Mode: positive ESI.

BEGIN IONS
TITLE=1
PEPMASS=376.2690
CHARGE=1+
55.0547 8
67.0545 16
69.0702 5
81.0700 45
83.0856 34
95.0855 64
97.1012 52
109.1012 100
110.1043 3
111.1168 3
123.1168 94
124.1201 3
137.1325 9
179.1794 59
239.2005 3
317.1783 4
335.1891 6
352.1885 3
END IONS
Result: Ion C19H38NO6+, likely [M+NH4]+ of C19H34O6; structure open. Eluted at 6.4 min.
Assigned peaks: m/z 55.0547 C4H7+ | m/z 67.0545 C5H7+ | m/z 69.0702 C5H9+ | m/z 81.0700 C6H9+ | m/z 83.0856 C6H11+ | m/z 95.0855 C7H11+ | m/z 97.1012 C7H13+ | m/z 109.1012 C8H13+ | m/z 123.1168 C9H15+ | m/z 137.1325 C10H17+ | m/z 179.1794 C13H23+
Chance of each structure for C19H34O6 [M+NH4]+: (8,10-diacetyloxy-5,7,9-trimethyldecyl) acetate, CC(=O)OCCCCC(C)CC(C)C(OC(C)=O)C(C)COC(C)=O, p=0.08 | 2,2-bis(acetyloxymethyl)undecyl acetate, CCCCCCCCCC(COC(C)=O)(COC(C)=O)COC(C)=O, p=0.06 | CCCCCCCCCCC(OC(C)=O)C(COC(C)=O)OC(C)=O (in silico), p=0.03 | something else, p=0.83

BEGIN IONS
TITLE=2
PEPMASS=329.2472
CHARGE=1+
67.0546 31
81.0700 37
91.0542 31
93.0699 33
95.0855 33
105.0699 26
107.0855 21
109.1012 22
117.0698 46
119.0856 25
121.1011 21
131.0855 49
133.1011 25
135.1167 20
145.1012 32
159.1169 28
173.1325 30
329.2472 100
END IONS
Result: Composition C22H33O2+; not identified further. Eluted at 6.4 min.
Assigned peaks: m/z 67.0546 C5H7+ | m/z 81.0700 C6H9+ | m/z 91.0542 C7H7+ | m/z 93.0699 C7H9+ | m/z 95.0855 C7H11+ | m/z 105.0699 C8H9+ | m/z 107.0855 C8H11+ | m/z 109.1012 C8H13+ | m/z 117.0698 C9H9+ | m/z 119.0856 C9H11+ | m/z 121.1011 C9H13+ | m/z 131.0855 C10H11+ | m/z 133.1011 C10H13+ | m/z 135.1167 C10H15+ | m/z 145.1012 C11H13+ | m/z 159.1169 C12H15+ | m/z 173.1325 C13H17+ | m/z 329.2472 C22H33O2+ precursor

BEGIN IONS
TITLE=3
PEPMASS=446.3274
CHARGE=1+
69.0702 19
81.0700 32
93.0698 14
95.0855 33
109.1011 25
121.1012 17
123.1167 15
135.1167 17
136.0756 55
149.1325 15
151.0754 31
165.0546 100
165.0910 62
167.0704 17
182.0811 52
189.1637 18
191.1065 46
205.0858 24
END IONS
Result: Best ion formula, uncertain: C27H44NO4+. Eluted at 6.4 min.
Assigned peaks: m/z 69.0702 C5H9+ | m/z 81.0700 C6H9+ | m/z 93.0698 C7H9+ | m/z 95.0855 C7H11+ | m/z 109.1011 C8H13+ | m/z 121.1012 C9H13+ | m/z 123.1167 C9H15+ | m/z 135.1167 C10H15+ | m/z 136.0756 C8H10NO+ | m/z 149.1325 C11H17+ | m/z 151.0754 C9H11O2+ | m/z 165.0546 C9H9O3+ | m/z 165.0910 C10H13O2+ | m/z 167.0704 C9H11O3+ | m/z 182.0811 C9H12NO3+ | m/z 189.1637 C14H21+ | m/z 191.1065 C12H15O2+ | m/z 205.0858 C12H13O3+

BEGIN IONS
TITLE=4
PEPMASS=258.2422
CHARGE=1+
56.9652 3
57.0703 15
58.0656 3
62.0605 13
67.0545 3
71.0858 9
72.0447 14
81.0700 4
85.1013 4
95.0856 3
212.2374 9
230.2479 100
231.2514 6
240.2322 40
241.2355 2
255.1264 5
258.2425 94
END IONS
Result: Ion C15H32NO2+, likely [M+H]+ of C15H31NO2; structure open. Class: Carboxylic acids and derivatives. Eluted at 6.3 min.
Assigned peaks: m/z 57.0703 C4H9+ | m/z 62.0605 C2H8NO+ | m/z 71.0858 C5H11+ | m/z 72.0447 C3H6NO+ | m/z 85.1013 C6H13+ | m/z 212.2374 C14H30N+ (loss of CH2O2) | m/z 230.2479 C14H32NO+ (loss of CO) | m/z 240.2322 C15H30NO+ (loss of H2O) | m/z 258.2425 C15H32NO2+ precursor
Chance of each structure for C15H31NO2 [M+H]+: CCCCCCCCCCCCN(C=O)CCO (in silico), p=0.20 | something else, p=0.80

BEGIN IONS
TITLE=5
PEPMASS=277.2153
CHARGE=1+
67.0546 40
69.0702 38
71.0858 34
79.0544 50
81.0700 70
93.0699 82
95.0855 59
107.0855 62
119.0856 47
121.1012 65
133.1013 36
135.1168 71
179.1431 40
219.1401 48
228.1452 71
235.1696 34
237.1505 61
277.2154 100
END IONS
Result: Composition C18H29O2+; not identified further. Eluted at 6.4 min.
Assigned peaks: m/z 67.0546 C5H7+ | m/z 69.0702 C5H9+ | m/z 71.0858 C5H11+ | m/z 79.0544 C6H7+ | m/z 81.0700 C6H9+ | m/z 93.0699 C7H9+ | m/z 95.0855 C7H11+ | m/z 107.0855 C8H11+ | m/z 119.0856 C9H11+ | m/z 121.1012 C9H13+ | m/z 133.1013 C10H13+ | m/z 135.1168 C10H15+ | m/z 179.1431 C12H19O+ (loss of C6H10O) | m/z 235.1696 C15H23O2+ (loss of C3H6) | m/z 277.2154 C18H29O2+ precursor

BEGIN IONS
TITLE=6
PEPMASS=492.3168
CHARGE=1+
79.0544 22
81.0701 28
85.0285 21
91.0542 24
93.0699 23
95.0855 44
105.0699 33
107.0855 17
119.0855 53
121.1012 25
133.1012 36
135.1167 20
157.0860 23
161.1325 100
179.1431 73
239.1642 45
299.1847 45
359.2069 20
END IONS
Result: Ion C24H46NO9+, likely [M+NH4]+ of C24H42O9; structure open. Eluted at 6.3 min.
Assigned peaks: m/z 79.0544 C6H7+ | m/z 81.0701 C6H9+ | m/z 85.0285 C4H5O2+ | m/z 91.0542 C7H7+ | m/z 93.0699 C7H9+ | m/z 95.0855 C7H11+ | m/z 105.0699 C8H9+ | m/z 107.0855 C8H11+ | m/z 119.0855 C9H11+ | m/z 121.1012 C9H13+ | m/z 133.1012 C10H13+ | m/z 135.1167 C10H15+ | m/z 157.0860 C8H13O3+ | m/z 161.1325 C12H17+ | m/z 179.1431 C12H19O+ | m/z 239.1642 C14H23O3+ | m/z 299.1847 C16H27O5+ | m/z 359.2069 C18H31O7+

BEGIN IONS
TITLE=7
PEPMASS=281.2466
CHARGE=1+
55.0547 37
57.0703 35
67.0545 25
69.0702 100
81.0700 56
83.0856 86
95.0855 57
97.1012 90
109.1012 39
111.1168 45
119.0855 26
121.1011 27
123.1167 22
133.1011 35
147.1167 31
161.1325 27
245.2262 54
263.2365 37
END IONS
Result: Composition C18H33O2+; not identified further. Class: Fatty Acyls. Eluted at 6.4 min.
Assigned peaks: m/z 55.0547 C4H7+ | m/z 57.0703 C4H9+ | m/z 67.0545 C5H7+ | m/z 69.0702 C5H9+ | m/z 81.0700 C6H9+ | m/z 83.0856 C6H11+ | m/z 95.0855 C7H11+ | m/z 97.1012 C7H13+ | m/z 109.1012 C8H13+ | m/z 111.1168 C8H15+ | m/z 119.0855 C9H11+ | m/z 121.1011 C9H13+ | m/z 123.1167 C9H15+ | m/z 133.1011 C10H13+ | m/z 147.1167 C11H15+ | m/z 245.2262 C18H29+ (loss of 2 H2O) | m/z 263.2365 C18H31O+ (loss of H2O)

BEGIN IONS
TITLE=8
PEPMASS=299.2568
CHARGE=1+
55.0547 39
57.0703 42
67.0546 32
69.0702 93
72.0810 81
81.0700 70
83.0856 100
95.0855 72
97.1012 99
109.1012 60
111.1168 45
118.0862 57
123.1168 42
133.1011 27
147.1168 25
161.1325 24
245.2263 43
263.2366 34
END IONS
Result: Composition C18H35O3+; not identified further. Eluted at 6.4 min.
Assigned peaks: m/z 55.0547 C4H7+ | m/z 57.0703 C4H9+ | m/z 67.0546 C5H7+ | m/z 69.0702 C5H9+ | m/z 81.0700 C6H9+ | m/z 83.0856 C6H11+ | m/z 95.0855 C7H11+ | m/z 97.1012 C7H13+ | m/z 109.1012 C8H13+ | m/z 111.1168 C8H15+ | m/z 123.1168 C9H15+ | m/z 133.1011 C10H13+ | m/z 147.1168 C11H15+ | m/z 161.1325 C12H17+ | m/z 245.2263 C18H29+ (loss of 3 H2O) | m/z 263.2366 C18H31O+ (loss of 2 H2O)

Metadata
Species: Homo sapiens
MS platform: Q Exactive
Study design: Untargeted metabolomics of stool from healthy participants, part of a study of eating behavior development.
Sample: material: stool; clinical group: healthy; method: C18 RP-UHPLC, Q Exactive, positive mode; extract: ethanol-water (9:1)
Dataset: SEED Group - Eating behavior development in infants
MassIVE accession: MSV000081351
